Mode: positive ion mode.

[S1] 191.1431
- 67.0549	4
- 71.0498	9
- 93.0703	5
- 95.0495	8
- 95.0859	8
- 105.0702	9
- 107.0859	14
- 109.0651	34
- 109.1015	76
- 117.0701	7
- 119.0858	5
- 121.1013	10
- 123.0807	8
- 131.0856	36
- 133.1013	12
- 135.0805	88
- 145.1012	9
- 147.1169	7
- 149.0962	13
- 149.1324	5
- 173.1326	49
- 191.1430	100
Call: The ion is C13H19O+. May be an in-source fragment. tR 6.4 min.
Peak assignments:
- 191.1430 C13H19O+ precursor
- 173.1326 C13H17+ loss of H2O
- 149.1324 C11H17+ loss of C2H2O
- 149.0962 C10H13O+ loss of C3H6
- 147.1169 C11H15+ loss of C2H4O
- 145.1012 C11H13+ loss of C2H6O
- 135.0805 C9H11O+ loss of C4H8
- 133.1013 C10H13+ loss of C3H6O
- 131.0856 C10H11+ loss of C3H8O
- 123.0807 C8H11O+ loss of C5H8
- 121.1013 C9H13+ loss of C4H6O
- 119.0858 C9H11+ loss of C4H8O
- 117.0701 C9H9+ loss of C4H10O
- 109.1015 C8H13+ loss of C5H6O
- 109.0651 C7H9O+ loss of C6H10
- 107.0859 C8H11+ loss of C5H8O
- 105.0702 C8H9+ loss of C5H10O
- 95.0859 C7H11+ loss of C6H8O
- 95.0495 C6H7O+ loss of C7H12
- 93.0703 C7H9+ loss of C6H10O
- 71.0498 C4H7O+
- 67.0549 C5H7+

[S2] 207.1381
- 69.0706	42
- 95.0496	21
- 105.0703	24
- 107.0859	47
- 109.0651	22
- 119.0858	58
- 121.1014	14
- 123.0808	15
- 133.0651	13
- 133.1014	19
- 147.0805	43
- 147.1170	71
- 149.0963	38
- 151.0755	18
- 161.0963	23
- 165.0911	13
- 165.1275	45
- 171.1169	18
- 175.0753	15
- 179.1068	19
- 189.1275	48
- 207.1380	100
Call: The ion is C13H19O2+. tR 6.5 min.
Peak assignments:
- 207.1380 C13H19O2+ precursor
- 189.1275 C13H17O+ loss of H2O
- 179.1068 C11H15O2+ loss of C2H4
- 171.1169 C13H15+ loss of 2 H2O
- 165.1275 C11H17O+ loss of C2H2O
- 165.0911 C10H13O2+ loss of C3H6
- 161.0963 C11H13O+ loss of C2H6O
- 151.0755 C9H11O2+ loss of C4H8
- 149.0963 C10H13O+ loss of C3H6O
- 147.1170 C11H15+ loss of C2H4O2
- 147.0805 C10H11O+ loss of C3H8O
- 133.1014 C10H13+ loss of C3H6O2
- 133.0651 C9H9O+ loss of C4H10O
- 123.0808 C8H11O+ loss of C5H8O
- 121.1014 C9H13+ loss of C4H6O2
- 119.0858 C9H11+ loss of C4H8O2
- 109.0651 C7H9O+ loss of C6H10O
- 107.0859 C8H11+
- 105.0703 C8H9+
- 95.0496 C6H7O+
- 69.0706 C5H9+

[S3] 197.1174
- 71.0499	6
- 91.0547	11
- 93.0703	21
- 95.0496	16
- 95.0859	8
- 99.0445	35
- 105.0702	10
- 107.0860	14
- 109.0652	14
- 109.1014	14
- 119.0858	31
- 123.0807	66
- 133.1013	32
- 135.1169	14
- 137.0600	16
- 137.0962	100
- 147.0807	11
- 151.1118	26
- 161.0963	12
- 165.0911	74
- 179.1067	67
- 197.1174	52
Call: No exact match. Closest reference: Methyl jasmonate, CCC=CCC1C(=O)CCC1CC(=O)OC ([M+H]+ 225.1485), shifted by -28.0313 (-C2H4). Formula C11H16O3, [M+H]+. Treat the relationship as a lead only. tR 6.5 min.
Peak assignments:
- 197.1174 C11H17O3+ precursor
- 179.1067 C11H15O2+ loss of H2O
- 165.0911 C10H13O2+ loss of CH4O
- 161.0963 C11H13O+ loss of 2 H2O
- 151.1118 C10H15O+ loss of CH2O2
- 147.0807 C10H11O+ loss of CH6O2
- 137.0962 C9H13O+ loss of C2H4O2
- 137.0600 C8H9O2+ loss of C3H8O
- 133.1013 C10H13+ loss of CH2O2 + H2O
- 123.0807 C8H11O+ loss of C3H6O2
- 119.0858 C9H11+ loss of C2H6O3
- 109.1014 C8H13+ loss of C3H4O3
- 109.0652 C7H9O+ loss of C4H8O2
- 107.0860 C8H11+ loss of C3H6O3
- 105.0702 C8H9+ loss of C3H8O3
- 95.0859 C7H11+
- 95.0496 C6H7O+
- 93.0703 C7H9+
- 91.0547 C7H7+

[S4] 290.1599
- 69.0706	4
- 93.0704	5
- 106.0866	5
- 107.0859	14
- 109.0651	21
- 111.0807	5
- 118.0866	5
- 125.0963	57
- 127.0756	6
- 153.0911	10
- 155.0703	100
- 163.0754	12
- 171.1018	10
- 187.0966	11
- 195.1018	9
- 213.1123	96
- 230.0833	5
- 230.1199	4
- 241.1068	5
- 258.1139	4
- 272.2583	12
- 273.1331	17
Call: The ion is C13H24NO6+. tR 6.5 min.
Peak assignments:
- 273.1331 C13H21O6+ loss of NH3
- 241.1068 C12H17O5+ loss of CH7NO
- 213.1123 C11H17O4+ loss of C2H7NO2
- 195.1018 C11H15O3+ loss of C2H9NO3
- 187.0966 C9H15O4+
- 171.1018 C9H15O3+
- 163.0754 C10H11O2+
- 155.0703 C8H11O3+
- 153.0911 C9H13O2+
- 127.0756 C7H11O2+
- 125.0963 C8H13O+
- 111.0807 C7H11O+
- 109.0651 C7H9O+
- 107.0859 C8H11+
- 93.0704 C7H9+
- 69.0706 C5H9+

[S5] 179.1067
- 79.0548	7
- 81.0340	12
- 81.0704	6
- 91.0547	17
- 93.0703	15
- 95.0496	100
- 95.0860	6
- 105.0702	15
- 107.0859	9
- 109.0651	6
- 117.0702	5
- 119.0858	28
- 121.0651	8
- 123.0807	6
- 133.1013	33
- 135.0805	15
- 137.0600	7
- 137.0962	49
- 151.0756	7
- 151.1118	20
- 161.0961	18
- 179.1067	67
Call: The ion is C11H15O2+. May be an in-source fragment of S2. tR 6.5 min.
Peak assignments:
- 179.1067 C11H15O2+ precursor
- 161.0961 C11H13O+ loss of H2O
- 151.1118 C10H15O+ loss of CO
- 151.0756 C9H11O2+ loss of C2H4
- 137.0962 C9H13O+ loss of C2H2O
- 137.0600 C8H9O2+ loss of C3H6
- 135.0805 C9H11O+ loss of C2H4O
- 133.1013 C10H13+ loss of CH2O2
- 123.0807 C8H11O+ loss of C3H4O
- 121.0651 C8H9O+ loss of C3H6O
- 119.0858 C9H11+ loss of C2H4O2
- 117.0702 C9H9+ loss of C2H6O2
- 109.0651 C7H9O+ loss of C4H6O
- 107.0859 C8H11+ loss of C3H4O2
- 105.0702 C8H9+ loss of C3H6O2
- 95.0860 C7H11+ loss of C4H4O2
- 95.0496 C6H7O+ loss of C5H8O
- 93.0703 C7H9+ loss of C4H6O2
- 91.0547 C7H7+ loss of C4H8O2
- 81.0704 C6H9+ loss of C5H6O2
- 81.0340 C5H5O+ loss of C6H10O
- 79.0548 C6H7+

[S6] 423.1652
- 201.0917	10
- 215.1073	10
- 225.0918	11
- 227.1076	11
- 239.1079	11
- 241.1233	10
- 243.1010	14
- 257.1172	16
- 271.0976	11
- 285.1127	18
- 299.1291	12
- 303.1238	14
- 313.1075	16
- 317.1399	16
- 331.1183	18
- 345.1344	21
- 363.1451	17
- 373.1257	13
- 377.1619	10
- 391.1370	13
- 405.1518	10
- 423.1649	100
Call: The ion is C21H27O9+. tR 6.5 min.
Peak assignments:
- 423.1649 C21H27O9+ precursor
- 363.1451 C19H23O7+ loss of C2H4O2
- 345.1344 C19H21O6+ loss of C2H6O3
- 331.1183 C18H19O6+ loss of C3H8O3
- 317.1399 C18H21O5+
- 313.1075 C18H17O5+
- 303.1238 C17H19O5+
- 299.1291 C18H19O4+
- 285.1127 C17H17O4+
- 271.0976 C16H15O4+
- 257.1172 C16H17O3+
- 241.1233 C16H17O2+
- 239.1079 C16H15O2+
- 227.1076 C15H15O2+
- 225.0918 C15H13O2+
- 215.1073 C14H15O2+
- 201.0917 C13H13O2+

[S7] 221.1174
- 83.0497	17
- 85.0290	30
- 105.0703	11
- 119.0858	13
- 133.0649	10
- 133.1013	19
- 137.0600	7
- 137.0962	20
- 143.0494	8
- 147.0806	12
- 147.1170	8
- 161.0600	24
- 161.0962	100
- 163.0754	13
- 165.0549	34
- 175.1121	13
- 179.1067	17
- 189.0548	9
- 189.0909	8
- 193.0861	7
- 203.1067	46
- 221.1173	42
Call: The ion is C13H17O3+. tR 6.5 min.
Peak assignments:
- 221.1173 C13H17O3+ precursor
- 203.1067 C13H15O2+ loss of H2O
- 193.0861 C11H13O3+ loss of C2H4
- 189.0909 C12H13O2+ loss of CH4O
- 179.1067 C11H15O2+ loss of C2H2O
- 175.1121 C12H15O+ loss of CH2O2
- 165.0549 C9H9O3+ loss of C4H8
- 163.0754 C10H11O2+ loss of C3H6O
- 161.0962 C11H13O+ loss of C2H4O2
- 161.0600 C10H9O2+ loss of C3H8O
- 147.1170 C11H15+ loss of C2H2O3
- 147.0806 C10H11O+ loss of C3H6O2
- 143.0494 C10H7O+ loss of C3H10O2
- 137.0962 C9H13O+ loss of C4H4O2
- 137.0600 C8H9O2+ loss of C5H8O
- 133.1013 C10H13+ loss of C3H4O3
- 133.0649 C9H9O+ loss of C4H8O2
- 119.0858 C9H11+
- 105.0703 C8H9+
- 85.0290 C4H5O2+
- 83.0497 C5H7O+

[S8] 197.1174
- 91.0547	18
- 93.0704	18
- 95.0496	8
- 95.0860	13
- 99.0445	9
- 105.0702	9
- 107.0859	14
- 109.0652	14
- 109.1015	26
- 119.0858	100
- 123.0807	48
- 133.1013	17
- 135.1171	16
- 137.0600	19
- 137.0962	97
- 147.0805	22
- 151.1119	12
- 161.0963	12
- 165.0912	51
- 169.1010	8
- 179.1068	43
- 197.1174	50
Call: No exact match. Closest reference: Methyl jasmonate, CCC=CCC1C(=O)CCC1CC(=O)OC ([M+H]+ 225.1485), shifted by -28.0313 (-C2H4). So [M+H]+ of C11H16O3. The scaffold is a hypothesis. tR 6.6 min.
Peak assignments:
- 197.1174 C11H17O3+ precursor
- 179.1068 C11H15O2+ loss of H2O
- 165.0912 C10H13O2+ loss of CH4O
- 161.0963 C11H13O+ loss of 2 H2O
- 151.1119 C10H15O+ loss of CH2O2
- 147.0805 C10H11O+ loss of CH6O2
- 137.0962 C9H13O+ loss of C2H4O2
- 137.0600 C8H9O2+ loss of C3H8O
- 133.1013 C10H13+ loss of CH2O2 + H2O
- 123.0807 C8H11O+ loss of C3H6O2
- 119.0858 C9H11+ loss of C2H6O3
- 109.1015 C8H13+ loss of C3H4O3
- 109.0652 C7H9O+ loss of C4H8O2
- 107.0859 C8H11+ loss of C3H6O3
- 105.0702 C8H9+ loss of C3H8O3
- 95.0860 C7H11+
- 95.0496 C6H7O+
- 93.0704 C7H9+
- 91.0547 C7H7+

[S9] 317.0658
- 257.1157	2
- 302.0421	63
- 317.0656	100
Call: The ion is C16H13O7+. tR 6.6 min.
Peak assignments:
- 317.0656 C16H13O7+ precursor
- 302.0421 C15H10O7+•

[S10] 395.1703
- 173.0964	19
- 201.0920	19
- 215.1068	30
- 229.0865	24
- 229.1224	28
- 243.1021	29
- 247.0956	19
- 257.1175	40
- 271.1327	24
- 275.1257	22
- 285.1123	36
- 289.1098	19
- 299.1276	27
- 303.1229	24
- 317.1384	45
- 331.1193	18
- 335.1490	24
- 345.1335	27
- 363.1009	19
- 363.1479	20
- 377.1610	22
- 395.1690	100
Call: Ion C20H27O8+, likely [M+H]+ of C20H26O8; structure open. tR 6.6 min.
Peak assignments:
- 395.1690 C20H27O8+ precursor
- 377.1610 C20H25O7+ loss of H2O
- 345.1335 C19H21O6+ loss of CH6O2
- 335.1490 C18H23O6+ loss of C2H4O2
- 331.1193 C18H19O6+ loss of C2H8O2
- 317.1384 C18H21O5+ loss of C2H6O3
- 303.1229 C17H19O5+ loss of C3H8O3
- 285.1123 C17H17O4+
- 257.1175 C16H17O3+
- 243.1021 C15H15O3+
- 229.1224 C15H17O2+
- 229.0865 C14H13O3+
- 215.1068 C14H15O2+
- 201.0920 C13H13O2+
- 173.0964 C12H13O+

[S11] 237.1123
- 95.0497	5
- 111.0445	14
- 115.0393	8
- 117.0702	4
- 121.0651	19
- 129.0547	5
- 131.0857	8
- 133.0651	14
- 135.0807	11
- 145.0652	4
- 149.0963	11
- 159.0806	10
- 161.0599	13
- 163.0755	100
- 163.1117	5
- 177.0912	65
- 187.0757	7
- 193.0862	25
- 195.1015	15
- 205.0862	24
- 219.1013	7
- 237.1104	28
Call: The ion is C13H17O4+. tR 6.6 min.
Peak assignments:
- 237.1104 C13H17O4+ precursor
- 219.1013 C13H15O3+ loss of H2O
- 205.0862 C12H13O3+ loss of CH4O
- 195.1015 C11H15O3+ loss of C2H2O
- 193.0862 C11H13O3+ loss of C2H4O
- 187.0757 C12H11O2+ loss of CH6O2
- 177.0912 C11H13O2+ loss of C2H4O2
- 163.1117 C11H15O+ loss of C2H2O3
- 163.0755 C10H11O2+ loss of C3H6O2
- 161.0599 C10H9O2+ loss of C3H8O2
- 159.0806 C11H11O+ loss of C2H6O3
- 149.0963 C10H13O+ loss of C3H4O3
- 145.0652 C10H9O+ loss of C3H8O3
- 135.0807 C9H11O+
- 133.0651 C9H9O+
- 131.0857 C10H11+
- 129.0547 C6H9O3+
- 121.0651 C8H9O+
- 117.0702 C9H9+
- 115.0393 C5H7O3+
- 111.0445 C6H7O2+
- 95.0497 C6H7O+

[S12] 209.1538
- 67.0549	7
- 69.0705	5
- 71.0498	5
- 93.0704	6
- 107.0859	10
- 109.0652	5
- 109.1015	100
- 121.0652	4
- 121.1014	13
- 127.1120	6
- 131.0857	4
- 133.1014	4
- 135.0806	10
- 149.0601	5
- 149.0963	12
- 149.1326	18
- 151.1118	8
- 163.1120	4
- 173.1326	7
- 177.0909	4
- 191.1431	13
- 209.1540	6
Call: The ion is C13H21O2+. tR 6.6 min.
Peak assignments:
- 209.1540 C13H21O2+ precursor
- 191.1431 C13H19O+ loss of H2O
- 173.1326 C13H17+ loss of 2 H2O
- 151.1118 C10H15O+ loss of C3H6O
- 149.1326 C11H17+ loss of C2H4O2
- 149.0963 C10H13O+ loss of C3H8O
- 135.0806 C9H11O+ loss of C4H10O
- 133.1014 C10H13+ loss of C3H8O2
- 127.1120 C8H15O+ loss of C5H6O
- 121.1014 C9H13+ loss of C4H8O2
- 109.1015 C8H13+
- 109.0652 C7H9O+
- 107.0859 C8H11+
- 93.0704 C7H9+
- 71.0498 C4H7O+
- 69.0705 C5H9+
- 67.0549 C5H7+

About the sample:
Source given for the study: dissolved organic matter
MS platform: Q Exactive Plus
Preparation in this study: Solid-phase extraction (PPL) of DOM; LC-MS/MS on Q Exactive Plus, positive mode, MS2 acquisition.
Sample: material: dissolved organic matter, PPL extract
Project: NIOZ data for DOM interlaboratory study
Tags: NIOZ DOM interlaboratory study data
